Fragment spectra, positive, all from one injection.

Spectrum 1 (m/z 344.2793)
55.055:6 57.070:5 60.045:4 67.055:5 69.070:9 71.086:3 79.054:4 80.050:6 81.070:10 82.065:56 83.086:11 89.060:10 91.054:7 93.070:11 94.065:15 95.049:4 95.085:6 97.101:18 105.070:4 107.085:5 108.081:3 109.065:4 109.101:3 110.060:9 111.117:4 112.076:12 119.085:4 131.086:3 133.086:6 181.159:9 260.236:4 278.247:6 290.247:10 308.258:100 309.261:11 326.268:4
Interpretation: Ion formula C19H38NO4+; adduct and structure open. Retention 3.0 min.
Peak formulas, by exact mass: 55.055: C4H7+; 57.070: C4H9+; 67.055: C5H7+; 69.070: C5H9+; 80.050: C5H6N+; 81.070: C6H9+; 82.065: C5H8N+; 83.086: C6H11+; 91.054: C7H7+; 93.070: C7H9+; 94.065: C6H8N+; 95.085: C7H11+; 97.101: C7H13+; 105.070: C8H9+; 107.085: C8H11+; 109.065: C7H9O+; 110.060: C6H8NO+; 111.117: C8H15+; 112.076: C6H10NO+; 119.085: C9H11+; 181.159: C12H21O+; 278.247: C18H32NO+; 290.247: C19H32NO+; 308.258: C19H34NO2+; 326.268: C19H36NO3+

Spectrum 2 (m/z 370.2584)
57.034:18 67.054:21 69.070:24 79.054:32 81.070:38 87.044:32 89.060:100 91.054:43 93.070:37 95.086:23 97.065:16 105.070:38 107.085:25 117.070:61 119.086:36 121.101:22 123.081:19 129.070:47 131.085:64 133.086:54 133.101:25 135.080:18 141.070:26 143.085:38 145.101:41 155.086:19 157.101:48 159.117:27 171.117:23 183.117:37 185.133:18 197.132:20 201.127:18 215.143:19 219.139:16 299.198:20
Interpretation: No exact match. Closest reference: 7-hydroxy-1,4a-dimethyl-9-oxo-7-propan-2-yl-2,3,4,4b,5,6,10,10a-octahydrophenanthrene-1-carboxylic acid, CC(C)C1(O)C=C2C(=O)CC3C(C)(C(=O)O)CCCC3(C)C2CC1 ([M+NH4]+ 352.2482), shifted by +18.0106 (+H2O). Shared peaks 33, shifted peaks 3. Ion formula C20H36NO5+. Treat the relationship as a lead only. Retention 3.1 min.
Peak formulas, by exact mass: 67.054: C5H7+; 69.070: C5H9+; 79.054: C6H7+; 81.070: C6H9+; 87.044: C4H7O2+; 91.054: C7H7+; 93.070: C7H9+; 95.086: C7H11+; 97.065: C6H9O+; 105.070: C8H9+; 107.085: C8H11+; 117.070: C9H9+; 119.086: C9H11+; 121.101: C9H13+; 123.081: C8H11O+; 129.070: C10H9+; 131.085: C10H11+; 133.101: C10H13+; 135.080: C9H11O+; 143.085: C11H11+; 145.101: C11H13+; 155.086: C12H11+; 157.101: C12H13+; 159.117: C12H15+; 171.117: C13H15+; 183.117: C14H15+; 185.133: C14H17+; 197.132: C15H17+; 201.127: C14H17O+

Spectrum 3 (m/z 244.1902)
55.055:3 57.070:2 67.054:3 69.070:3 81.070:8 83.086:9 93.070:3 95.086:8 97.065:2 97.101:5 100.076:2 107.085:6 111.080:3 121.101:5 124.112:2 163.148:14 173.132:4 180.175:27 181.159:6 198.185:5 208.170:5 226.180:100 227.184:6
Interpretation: Likely formula C13H25NO3 ([M+H]+, ion C13H26NO3+). Class: Fatty Acyls. Retention 3.0 min.
Possible structures for C13H25NO3 [M+H]+ (probability): 13-amino-13-oxotridecanoic acid, NC(=O)CCCCCCCCCCCC(=O)O (in silico) (0.21); not listed (0.79)
Peak formulas, by exact mass: 81.070: C6H9+; 83.086: C6H11+; 95.086: C7H11+; 97.101: C7H13+; 107.085: C8H11+; 121.101: C9H13+; 163.148: C12H19+; 180.175: C12H22N+; 181.159: C12H21O+; 198.185: C12H24NO+; 208.170: C13H22NO+; 226.180: C13H24NO2+

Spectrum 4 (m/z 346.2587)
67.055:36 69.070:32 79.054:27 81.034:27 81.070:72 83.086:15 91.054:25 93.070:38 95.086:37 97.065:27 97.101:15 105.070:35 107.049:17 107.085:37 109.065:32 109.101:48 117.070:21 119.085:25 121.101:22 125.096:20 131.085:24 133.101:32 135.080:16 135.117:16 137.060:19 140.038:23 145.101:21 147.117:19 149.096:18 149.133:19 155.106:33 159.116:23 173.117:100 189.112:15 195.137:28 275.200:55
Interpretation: Likely formula C18H32O5 ([M+NH4]+, ion C18H36NO5+). Class: Fatty Acyls. Retention 2.9 min.
Peak formulas, by exact mass: 67.055: C5H7+; 69.070: C5H9+; 79.054: C6H7+; 81.034: C5H5O+; 81.070: C6H9+; 83.086: C6H11+; 91.054: C7H7+; 93.070: C7H9+; 95.086: C7H11+; 97.065: C6H9O+; 97.101: C7H13+; 105.070: C8H9+; 107.049: C7H7O+; 107.085: C8H11+; 109.065: C7H9O+; 109.101: C8H13+; 117.070: C9H9+; 119.085: C9H11+; 121.101: C9H13+; 125.096: C8H13O+; 131.085: C10H11+; 133.101: C10H13+; 135.080: C9H11O+; 135.117: C10H15+; 137.060: C8H9O2+; 145.101: C11H13+; 147.117: C11H15+; 149.096: C10H13O+; 149.133: C11H17+; 155.106: C9H15O2+; 159.116: C12H15+; 173.117: C9H17O3+; 189.112: C9H17O4+; 275.200: C18H27O2+

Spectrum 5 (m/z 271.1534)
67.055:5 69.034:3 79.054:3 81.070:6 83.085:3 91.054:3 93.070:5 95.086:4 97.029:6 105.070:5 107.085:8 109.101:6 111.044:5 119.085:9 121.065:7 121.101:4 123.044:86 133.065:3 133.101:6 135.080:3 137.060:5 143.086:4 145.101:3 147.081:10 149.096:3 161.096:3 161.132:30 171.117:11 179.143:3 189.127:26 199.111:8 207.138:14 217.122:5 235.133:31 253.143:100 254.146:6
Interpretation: Ion formula C14H23O5+; adduct and structure open. Retention 2.9 min.
Peak formulas, by exact mass: 67.055: C5H7+; 81.070: C6H9+; 93.070: C7H9+; 95.086: C7H11+; 97.029: C5H5O2+; 105.070: C8H9+; 107.085: C8H11+; 109.101: C8H13+; 111.044: C6H7O2+; 119.085: C9H11+; 121.065: C8H9O+; 121.101: C9H13+; 123.044: C7H7O2+; 133.101: C10H13+; 137.060: C8H9O2+; 143.086: C11H11+; 147.081: C10H11O+; 161.132: C12H17+; 171.117: C13H15+; 189.127: C13H17O+; 199.111: C14H15O+; 207.138: C13H19O2+; 217.122: C14H17O2+; 235.133: C14H19O3+; 253.143: C14H21O4+

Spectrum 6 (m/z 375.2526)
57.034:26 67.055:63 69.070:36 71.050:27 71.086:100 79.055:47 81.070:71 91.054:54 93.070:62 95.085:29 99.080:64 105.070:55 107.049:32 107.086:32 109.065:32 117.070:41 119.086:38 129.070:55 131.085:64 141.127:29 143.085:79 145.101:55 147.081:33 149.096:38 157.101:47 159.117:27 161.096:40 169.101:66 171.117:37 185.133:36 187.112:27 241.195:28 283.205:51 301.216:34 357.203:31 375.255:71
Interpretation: Ion formula C23H35O4+; adduct and structure open. Retention 3.1 min.
Peak formulas, by exact mass: 57.034: C3H5O+; 67.055: C5H7+; 69.070: C5H9+; 71.050: C4H7O+; 71.086: C5H11+; 79.055: C6H7+; 81.070: C6H9+; 91.054: C7H7+; 93.070: C7H9+; 95.085: C7H11+; 99.080: C6H11O+; 105.070: C8H9+; 107.049: C7H7O+; 107.086: C8H11+; 109.065: C7H9O+; 117.070: C9H9+; 119.086: C9H11+; 129.070: C10H9+; 131.085: C10H11+; 141.127: C9H17O+; 143.085: C11H11+; 145.101: C11H13+; 147.081: C10H11O+; 149.096: C10H13O+; 157.101: C12H13+; 159.117: C12H15+; 161.096: C11H13O+; 169.101: C13H13+; 171.117: C13H15+; 185.133: C14H17+; 187.112: C13H15O+; 241.195: C18H25+; 283.205: C20H27O+; 301.216: C20H29O2+; 375.255: precursor

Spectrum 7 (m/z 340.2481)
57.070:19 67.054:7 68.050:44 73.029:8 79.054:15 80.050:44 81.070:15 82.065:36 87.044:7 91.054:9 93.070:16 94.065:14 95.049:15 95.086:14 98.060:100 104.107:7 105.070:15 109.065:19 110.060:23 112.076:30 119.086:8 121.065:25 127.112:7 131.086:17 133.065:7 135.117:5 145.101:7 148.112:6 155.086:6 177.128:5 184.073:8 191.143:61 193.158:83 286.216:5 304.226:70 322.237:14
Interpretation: Likely formula C19H33NO4 ([M+H]+, ion C19H34NO4+). Retention 3.0 min.
Peak formulas, by exact mass: 57.070: C4H9+; 67.054: C5H7+; 68.050: C4H6N+; 73.029: C3H5O2+; 79.054: C6H7+; 80.050: C5H6N+; 81.070: C6H9+; 82.065: C5H8N+; 87.044: C4H7O2+; 91.054: C7H7+; 93.070: C7H9+; 94.065: C6H8N+; 95.049: C6H7O+; 95.086: C7H11+; 98.060: C5H8NO+; 104.107: C5H14NO+; 105.070: C8H9+; 109.065: C7H9O+; 110.060: C6H8NO+; 112.076: C6H10NO+; 119.086: C9H11+; 121.065: C8H9O+; 127.112: C8H15O+; 131.086: C10H11+; 133.065: C9H9O+; 135.117: C10H15+; 145.101: C11H13+; 148.112: C10H14N+; 155.086: C12H11+; 177.128: C12H17O+; 191.143: C13H19O+; 193.158: C13H21O+; 286.216: C19H28NO+; 304.226: C19H30NO2+; 322.237: C19H32NO3+

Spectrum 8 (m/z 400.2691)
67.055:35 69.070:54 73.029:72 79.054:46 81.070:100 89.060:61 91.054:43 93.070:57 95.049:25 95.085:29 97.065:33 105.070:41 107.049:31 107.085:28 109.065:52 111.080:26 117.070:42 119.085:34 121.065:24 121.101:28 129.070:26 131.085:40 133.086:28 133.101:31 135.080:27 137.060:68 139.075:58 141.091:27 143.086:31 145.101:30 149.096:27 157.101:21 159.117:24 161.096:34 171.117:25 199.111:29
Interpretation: Likely formula C21H34O6 ([M+NH4]+, ion C21H38NO6+). Retention 2.9 min.
Peak formulas, by exact mass: 67.055: C5H7+; 69.070: C5H9+; 73.029: C3H5O2+; 79.054: C6H7+; 81.070: C6H9+; 91.054: C7H7+; 93.070: C7H9+; 95.049: C6H7O+; 95.085: C7H11+; 97.065: C6H9O+; 105.070: C8H9+; 107.049: C7H7O+; 107.085: C8H11+; 109.065: C7H9O+; 111.080: C7H11O+; 117.070: C9H9+; 119.085: C9H11+; 121.065: C8H9O+; 121.101: C9H13+; 129.070: C10H9+; 131.085: C10H11+; 133.101: C10H13+; 135.080: C9H11O+; 137.060: C8H9O2+; 139.075: C8H11O2+; 141.091: C8H13O2+; 143.086: C11H11+; 145.101: C11H13+; 149.096: C10H13O+; 157.101: C12H13+; 159.117: C12H15+; 161.096: C11H13O+; 171.117: C13H15+; 199.111: C14H15O+

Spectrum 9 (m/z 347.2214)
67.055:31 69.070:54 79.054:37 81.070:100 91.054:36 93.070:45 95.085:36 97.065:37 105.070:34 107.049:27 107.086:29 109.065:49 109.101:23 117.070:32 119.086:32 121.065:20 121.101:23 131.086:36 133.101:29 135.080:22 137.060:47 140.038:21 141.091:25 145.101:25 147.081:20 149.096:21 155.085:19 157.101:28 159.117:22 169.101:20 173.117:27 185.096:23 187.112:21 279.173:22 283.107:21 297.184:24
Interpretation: Likely formula C21H30O4 ([M+H]+, ion C21H31O4+). Retention 2.9 min.
Peak formulas, by exact mass: 67.055: C5H7+; 69.070: C5H9+; 79.054: C6H7+; 81.070: C6H9+; 91.054: C7H7+; 93.070: C7H9+; 95.085: C7H11+; 97.065: C6H9O+; 105.070: C8H9+; 107.049: C7H7O+; 107.086: C8H11+; 109.065: C7H9O+; 109.101: C8H13+; 117.070: C9H9+; 119.086: C9H11+; 121.065: C8H9O+; 121.101: C9H13+; 131.086: C10H11+; 133.101: C10H13+; 135.080: C9H11O+; 137.060: C8H9O2+; 141.091: C8H13O2+; 145.101: C11H13+; 147.081: C10H11O+; 149.096: C10H13O+; 155.085: C12H11+; 157.101: C12H13+; 159.117: C12H15+; 169.101: C13H13+; 173.117: C9H17O3+; 185.096: C13H13O+; 187.112: C13H15O+; 279.173: C20H23O+; 297.184: C20H25O2+

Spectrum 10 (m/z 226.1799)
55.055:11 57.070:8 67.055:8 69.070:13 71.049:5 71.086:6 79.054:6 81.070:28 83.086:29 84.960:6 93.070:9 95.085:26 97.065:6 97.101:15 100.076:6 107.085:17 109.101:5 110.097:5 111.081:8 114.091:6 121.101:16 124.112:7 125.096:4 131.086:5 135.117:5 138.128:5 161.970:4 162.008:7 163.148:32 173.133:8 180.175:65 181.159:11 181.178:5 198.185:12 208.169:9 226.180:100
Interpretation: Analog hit: FA 13:1;O2 | [M+H-H2O]+ | delta -0.9840 | +HN -O. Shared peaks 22, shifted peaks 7. Ion formula C13H24NO2+. Probably O replaced by NH (such as acid to amide); the site is not known. Treat the relationship as a lead only. Retention 3.0 min.
Peak formulas, by exact mass: 55.055: C4H7+; 57.070: C4H9+; 67.055: C5H7+; 69.070: C5H9+; 71.049: C4H7O+; 71.086: C5H11+; 79.054: C6H7+; 81.070: C6H9+; 83.086: C6H11+; 93.070: C7H9+; 95.085: C7H11+; 97.065: C6H9O+; 97.101: C7H13+; 100.076: C5H10NO+; 107.085: C8H11+; 109.101: C8H13+; 110.097: C7H12N+; 111.081: C7H11O+; 114.091: C6H12NO+; 121.101: C9H13+; 124.112: C8H14N+; 125.096: C8H13O+; 135.117: C10H15+; 138.128: C9H16N+; 163.148: C12H19+; 180.175: C12H22N+; 181.159: C12H21O+; 226.180: precursor

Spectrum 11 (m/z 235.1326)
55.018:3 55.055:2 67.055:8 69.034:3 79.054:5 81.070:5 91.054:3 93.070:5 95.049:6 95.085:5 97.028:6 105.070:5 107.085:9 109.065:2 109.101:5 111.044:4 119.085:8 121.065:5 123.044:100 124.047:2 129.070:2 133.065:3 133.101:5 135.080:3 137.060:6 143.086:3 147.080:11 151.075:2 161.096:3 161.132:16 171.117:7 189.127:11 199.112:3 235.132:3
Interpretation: Ion formula C14H19O3+; adduct and structure open. Co-elutes with scan 5, which gives this ion as a fragment: possibly formed in the source. Retention 2.8 min.
Peak formulas, by exact mass: 67.055: C5H7+; 79.054: C6H7+; 81.070: C6H9+; 93.070: C7H9+; 95.049: C6H7O+; 95.085: C7H11+; 97.028: C5H5O2+; 105.070: C8H9+; 107.085: C8H11+; 109.101: C8H13+; 111.044: C6H7O2+; 119.085: C9H11+; 121.065: C8H9O+; 123.044: C7H7O2+; 133.101: C10H13+; 137.060: C8H9O2+; 147.080: C10H11O+; 161.132: C12H17+; 171.117: C13H15+; 189.127: C13H17O+; 235.132: precursor

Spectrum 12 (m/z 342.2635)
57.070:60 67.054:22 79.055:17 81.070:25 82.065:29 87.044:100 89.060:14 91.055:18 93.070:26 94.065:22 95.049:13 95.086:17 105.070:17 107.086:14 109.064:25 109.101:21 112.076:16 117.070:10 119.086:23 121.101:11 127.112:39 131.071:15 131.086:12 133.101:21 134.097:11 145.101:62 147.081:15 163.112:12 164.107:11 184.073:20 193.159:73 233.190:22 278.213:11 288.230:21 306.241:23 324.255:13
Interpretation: Ion formula C19H36NO4+; adduct and structure open. Retention 2.9 min.
Peak formulas, by exact mass: 57.070: C4H9+; 67.054: C5H7+; 79.055: C6H7+; 81.070: C6H9+; 82.065: C5H8N+; 87.044: C4H7O2+; 91.055: C7H7+; 93.070: C7H9+; 94.065: C6H8N+; 95.049: C6H7O+; 95.086: C7H11+; 105.070: C8H9+; 107.086: C8H11+; 109.064: C7H9O+; 109.101: C8H13+; 112.076: C6H10NO+; 117.070: C9H9+; 119.086: C9H11+; 121.101: C9H13+; 127.112: C8H15O+; 131.071: C6H11O3+; 131.086: C10H11+; 133.101: C10H13+; 134.097: C9H12N+; 145.101: C11H13+; 147.081: C10H11O+; 163.112: C11H15O+; 164.107: C10H14NO+; 184.073: C9H12O4+•; 193.159: C13H21O+; 233.190: C16H25O+; 278.213: C17H28NO2+; 306.241: C19H32NO2+; 324.255: C19H34NO3+

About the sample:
Source given for the study: environmental samples
MS platform: Q Exactive
Preparation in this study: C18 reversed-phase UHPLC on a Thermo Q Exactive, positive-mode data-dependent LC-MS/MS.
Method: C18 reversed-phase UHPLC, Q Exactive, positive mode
Data set: EMP 500 Metabolomics
